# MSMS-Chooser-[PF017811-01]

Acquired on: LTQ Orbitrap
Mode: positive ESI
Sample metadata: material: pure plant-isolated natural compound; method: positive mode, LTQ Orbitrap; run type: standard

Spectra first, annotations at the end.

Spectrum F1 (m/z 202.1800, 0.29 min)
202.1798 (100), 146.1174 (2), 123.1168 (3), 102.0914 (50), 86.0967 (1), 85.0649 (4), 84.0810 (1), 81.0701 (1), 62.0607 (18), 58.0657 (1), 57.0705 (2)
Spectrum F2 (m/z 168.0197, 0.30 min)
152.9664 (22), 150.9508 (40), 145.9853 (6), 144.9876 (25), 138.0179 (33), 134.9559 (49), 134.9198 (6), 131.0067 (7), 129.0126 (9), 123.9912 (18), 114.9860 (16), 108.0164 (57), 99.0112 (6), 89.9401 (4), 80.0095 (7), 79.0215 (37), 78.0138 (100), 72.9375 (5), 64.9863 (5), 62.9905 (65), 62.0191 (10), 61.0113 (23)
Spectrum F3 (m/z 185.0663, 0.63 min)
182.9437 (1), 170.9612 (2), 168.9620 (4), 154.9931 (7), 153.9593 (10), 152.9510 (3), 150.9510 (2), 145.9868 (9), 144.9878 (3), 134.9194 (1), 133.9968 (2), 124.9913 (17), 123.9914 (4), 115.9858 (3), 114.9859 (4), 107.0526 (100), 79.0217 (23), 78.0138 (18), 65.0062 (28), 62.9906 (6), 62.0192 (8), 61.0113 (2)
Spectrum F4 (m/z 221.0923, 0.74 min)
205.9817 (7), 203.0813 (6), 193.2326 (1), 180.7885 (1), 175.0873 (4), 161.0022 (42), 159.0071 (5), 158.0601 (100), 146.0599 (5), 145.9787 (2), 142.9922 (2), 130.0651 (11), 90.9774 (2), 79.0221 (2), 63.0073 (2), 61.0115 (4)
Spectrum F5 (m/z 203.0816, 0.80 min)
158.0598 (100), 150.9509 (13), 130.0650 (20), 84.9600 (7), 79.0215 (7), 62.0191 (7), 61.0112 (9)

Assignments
F1 (202.1800): [M+H]+ of 4-Hydroxy-1-(2-hydroxyethyl)-2,2,6,6-tetramethylpiperidine (C11H23NO2); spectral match. CC1(C)CC(O)CC(C)(C)N1CCO.
Assigned peaks: 62.0607: C2H8NO+ loss of C9H16O; 81.0701: C6H9+ loss of C5H15NO2; 84.0810: C5H10N+ tetrahydropyridinium (piperidine type); 85.0649: C5H9O+ loss of C6H15NO; 102.0914: C5H12NO+ loss of C6H12O; 123.1168: C9H15+ loss of C2H9NO2; 146.1174: C7H16NO2+ loss of C4H8; 202.1798: C11H24NO2+ precursor
F2 (168.0197): Unassigned.
F3 (185.0663): No confident match or formula.
F4 (221.0923): Ion formula C11H13N2O3+; adduct and structure open.
Assigned peaks: 130.0651: C9H8N+ loss of C2H5NO3; 146.0599: C9H8NO+ loss of C2H5NO2; 158.0601: C10H8NO+ loss of CH5NO2; 175.0873: C10H11N2O+ loss of CH2O2; 203.0813: C11H11N2O2+ loss of H2O
F5 (203.0816): Ion formula C11H11N2O2+; adduct and structure open.
Assigned peaks: 130.0650: C9H8N+ loss of C2H3NO2; 158.0598: C10H8NO+ loss of CH3NO
